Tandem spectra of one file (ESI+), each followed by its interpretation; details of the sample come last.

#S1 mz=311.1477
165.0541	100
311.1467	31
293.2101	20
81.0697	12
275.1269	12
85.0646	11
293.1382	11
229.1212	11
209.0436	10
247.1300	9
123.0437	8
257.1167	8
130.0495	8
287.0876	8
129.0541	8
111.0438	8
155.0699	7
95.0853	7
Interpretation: Ion C16H23O6+, likely [M+H]+ of C16H22O6; structure open. (p = 0.77). RT = 201 s.
Peaks:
311.1467 = C16H23O6+ precursor
293.1382 = C16H21O5+ loss of H2O
275.1269 = C16H19O4+ loss of 2 H2O
257.1167 = C16H17O3+ loss of 3 H2O
229.1212 = C15H17O2+ loss of CH6O4
209.0436 = C10H9O5+
165.0541 = C9H9O3+
155.0699 = C8H11O3+
129.0541 = C6H9O3+
123.0437 = C7H7O2+
111.0438 = C6H7O2+
95.0853 = C7H11+
85.0646 = C5H9O+
81.0697 = C6H9+

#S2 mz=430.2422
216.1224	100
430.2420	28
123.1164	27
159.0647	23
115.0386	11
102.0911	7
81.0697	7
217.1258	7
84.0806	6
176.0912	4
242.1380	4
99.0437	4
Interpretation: Composition C21H36NO8+; not identified further. Class: Carboxylic acids and derivatives. (p = 0.99). RT = 203 s.
Peaks:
430.2420 = C21H36NO8+ precursor
242.1380 = C12H20NO4+
216.1224 = C10H18NO4+
176.0912 = C7H14NO4+
159.0647 = C7H11O4+
123.1164 = C9H15+
115.0386 = C5H7O3+
102.0911 = C5H12NO+
84.0806 = C5H10N+
81.0697 = C6H9+

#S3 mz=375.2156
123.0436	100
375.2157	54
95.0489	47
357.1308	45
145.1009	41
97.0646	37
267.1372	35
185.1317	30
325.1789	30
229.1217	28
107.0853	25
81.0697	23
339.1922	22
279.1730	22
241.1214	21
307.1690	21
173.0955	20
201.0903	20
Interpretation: Composition C22H31O5+; not identified further. Class: Prenol lipids. (p = 1.00). RT = 207 s.
Peaks:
375.2157 = C22H31O5+ precursor
325.1789 = C21H25O3+ loss of CH6O2
307.1690 = C21H23O2+ loss of CH8O3
279.1730 = C20H23O+ loss of C2H8O4
241.1214 = C16H17O2+
229.1217 = C15H17O2+
201.0903 = C13H13O2+
185.1317 = C14H17+
173.0955 = C12H13O+
145.1009 = C11H13+
123.0436 = C7H7O2+
107.0853 = C8H11+
97.0646 = C6H9O+
95.0489 = C6H7O+
81.0697 = C6H9+

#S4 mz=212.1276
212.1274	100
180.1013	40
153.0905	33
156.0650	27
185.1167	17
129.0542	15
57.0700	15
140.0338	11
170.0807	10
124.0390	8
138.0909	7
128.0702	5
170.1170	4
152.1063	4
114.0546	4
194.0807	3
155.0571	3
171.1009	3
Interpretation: Ion C11H18NO3+, likely [M+H]+ of C11H17NO3; structure open. (p = 0.93). RT = 207 s.
Peaks:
212.1274 = C11H18NO3+ precursor
185.1167 = C10H17O3+ loss of HCN
180.1013 = C10H14NO2+ loss of CH4O
171.1009 = C9H15O3+ loss of C2H3N
170.1170 = C9H16NO2+ loss of C2H2O
170.0807 = C8H12NO3+ loss of C3H6
156.0650 = C7H10NO3+ loss of C4H8
153.0905 = C9H13O2+ loss of C2H5NO
152.1063 = C9H14NO+ loss of C2H4O2
140.0338 = C6H6NO3+ loss of C5H12
138.0909 = C8H12NO+ loss of C3H6O2
129.0542 = C6H9O3+ loss of C5H9N
128.0702 = C6H10NO2+ loss of C5H8O
124.0390 = C6H6NO2+ loss of C5H12O
114.0546 = C5H8NO2+ loss of C6H10O
57.0700 = C4H9+

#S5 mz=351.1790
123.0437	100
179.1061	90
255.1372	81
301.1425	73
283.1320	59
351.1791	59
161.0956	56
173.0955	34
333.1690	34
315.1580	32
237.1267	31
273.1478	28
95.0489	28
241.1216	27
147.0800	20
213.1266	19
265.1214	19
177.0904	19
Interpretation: Ion C19H27O6+, likely [M+H]+ of C19H26O6; structure open. (p = 0.87). RT = 208 s.
Peaks:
351.1791 = C19H27O6+ precursor
333.1690 = C19H25O5+ loss of H2O
315.1580 = C19H23O4+ loss of 2 H2O
301.1425 = C18H21O4+ loss of CH6O2
283.1320 = C18H19O3+ loss of CH8O3
273.1478 = C17H21O3+ loss of C2H6O3
265.1214 = C18H17O2+ loss of CH10O4
255.1372 = C17H19O2+ loss of C2H8O4
241.1216 = C16H17O2+
237.1267 = C17H17O+
213.1266 = C15H17O+
179.1061 = C11H15O2+
177.0904 = C11H13O2+
173.0955 = C12H13O+
161.0956 = C11H13O+
147.0800 = C10H11O+
123.0437 = C7H7O2+
95.0489 = C6H7O+

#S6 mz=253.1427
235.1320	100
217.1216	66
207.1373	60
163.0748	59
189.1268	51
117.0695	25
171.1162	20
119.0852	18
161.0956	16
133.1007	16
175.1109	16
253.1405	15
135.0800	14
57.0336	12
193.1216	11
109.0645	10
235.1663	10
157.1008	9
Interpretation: Ion C14H21O4+, likely [M+H]+ of C14H20O4; structure open. (p = 0.97). RT = 208 s.
Peaks:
253.1405 = C14H21O4+ precursor
235.1320 = C14H19O3+ loss of H2O
217.1216 = C14H17O2+ loss of 2 H2O
207.1373 = C13H19O2+ loss of CH2O2
193.1216 = C12H17O2+ loss of C2H4O2
189.1268 = C13H17O+ loss of CH2O2 + H2O
175.1109 = C12H15O+ loss of C2H6O3
171.1162 = C13H15+ loss of CH6O4
163.0748 = C10H11O2+ loss of C4H10O2
161.0956 = C11H13O+ loss of C3H8O3
157.1008 = C12H13+ loss of C2H8O4
135.0800 = C9H11O+
133.1007 = C10H13+
119.0852 = C9H11+
117.0695 = C9H9+
109.0645 = C7H9O+
57.0336 = C3H5O+

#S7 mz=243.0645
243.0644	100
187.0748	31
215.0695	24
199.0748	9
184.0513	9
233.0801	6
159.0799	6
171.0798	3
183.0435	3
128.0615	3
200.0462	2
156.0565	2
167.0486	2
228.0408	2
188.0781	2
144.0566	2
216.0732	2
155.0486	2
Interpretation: Composition C14H11O4+; not identified further. (p = 1.00). RT = 210 s.
Peaks:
243.0644 = C14H11O4+ precursor
215.0695 = C13H11O3+ loss of CO
199.0748 = C13H11O2+ loss of CO2
187.0748 = C12H11O2+ loss of C2O2
184.0513 = C12H8O2+•
183.0435 = C12H7O2+ loss of C2H4O2
171.0798 = C12H11O+ loss of C2O3
167.0486 = C12H7O+ loss of C2H4O3
159.0799 = C11H11O+ loss of C3O3
155.0486 = C11H7O+ loss of C3H4O3

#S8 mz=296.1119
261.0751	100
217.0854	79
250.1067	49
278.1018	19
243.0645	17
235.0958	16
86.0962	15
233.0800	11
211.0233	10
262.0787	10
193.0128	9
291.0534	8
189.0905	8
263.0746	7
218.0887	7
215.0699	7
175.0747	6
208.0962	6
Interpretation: Composition C14H18NO6+; not identified further. (p = 1.00). RT = 210 s.
Peaks:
278.1018 = C14H16NO5+ loss of H2O
261.0751 = C14H13O5+ loss of H2O + NH3
250.1067 = C13H16NO4+ loss of CH2O2
243.0645 = C14H11O4+ loss of 2 H2O + NH3
235.0958 = C13H15O4+ loss of CH3NO2
233.0800 = C13H13O4+ loss of CH5NO2
217.0854 = C13H13O3+ loss of CH5NO3
215.0699 = C13H11O3+ loss of CH7NO3
211.0233 = C9H7O6+ loss of C5H11N
208.0962 = C11H14NO3+ loss of C3H4O3
193.0128 = C9H5O5+
189.0905 = C12H13O2+
175.0747 = C11H11O2+

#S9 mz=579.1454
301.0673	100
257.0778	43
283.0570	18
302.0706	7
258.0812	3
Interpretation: Composition C28H28NaO12+; not identified further. (p = 0.97). RT = 210 s.
Peaks:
301.0673 = C14H14NaO6+
283.0570 = C14H12NaO5+
257.0778 = C13H14NaO4+

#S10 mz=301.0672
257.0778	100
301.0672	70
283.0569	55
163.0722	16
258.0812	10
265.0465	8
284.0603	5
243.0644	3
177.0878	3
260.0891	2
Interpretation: Ion C14H14NaO6+, likely [M+Na]+ of C14H14O6; structure open. (p = 0.97). RT = 210 s.
Candidates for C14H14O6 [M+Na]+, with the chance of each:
Alternarienonic acid, COc1cc(O)c(C(=O)O)c(C2=C(C)CC(O)C2=O)c1, p=0.12
COc1cc(O)c2c(c1)C(C(=O)O)=C(C)CC(O)C2=O, p=0.03
something else, p=0.85
Peaks:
301.0672 = C14H14NaO6+ precursor
283.0569 = C14H12NaO5+ loss of H2O
257.0778 = C13H14NaO4+ loss of CO2

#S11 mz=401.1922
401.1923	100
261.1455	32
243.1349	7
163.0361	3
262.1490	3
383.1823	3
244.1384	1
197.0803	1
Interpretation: Ion C21H30NaO6+, likely [M+Na]+ of C21H30O6; structure open. (p = 0.99). RT = 211 s.
Peaks:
401.1923 = C21H30NaO6+ precursor
383.1823 = C21H28NaO5+ loss of H2O
261.1455 = C14H22NaO3+
243.1349 = C14H20NaO2+
163.0361 = C7H8NaO3+

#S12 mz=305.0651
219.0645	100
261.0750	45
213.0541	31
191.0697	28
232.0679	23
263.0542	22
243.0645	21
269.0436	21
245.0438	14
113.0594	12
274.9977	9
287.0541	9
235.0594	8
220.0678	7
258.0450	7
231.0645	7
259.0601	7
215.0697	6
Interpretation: Composition C15H13O7+; not identified further. (p = 1.00). RT = 212 s.
Peaks:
287.0541 = C15H11O6+ loss of H2O
269.0436 = C15H9O5+ loss of 2 H2O
263.0542 = C13H11O6+ loss of C2H2O
261.0750 = C14H13O5+ loss of CO2
259.0601 = C14H11O5+ loss of CH2O2
245.0438 = C13H9O5+ loss of C2H4O2
243.0645 = C14H11O4+ loss of CH2O3
235.0594 = C12H11O5+ loss of C3H2O2
231.0645 = C13H11O4+ loss of C2H2O3
219.0645 = C12H11O4+ loss of C3H2O3
215.0697 = C13H11O3+ loss of C2H2O4
213.0541 = C13H9O3+ loss of C2H4O4
191.0697 = C11H11O3+

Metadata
Source: Alternaria
Instrument: Q Exactive
Material: fungal culture extract
Method: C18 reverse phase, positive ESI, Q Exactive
Extract: ethyl acetate
Time: 3 weeks
Title: Chemical and Genetic Fungal Diversity
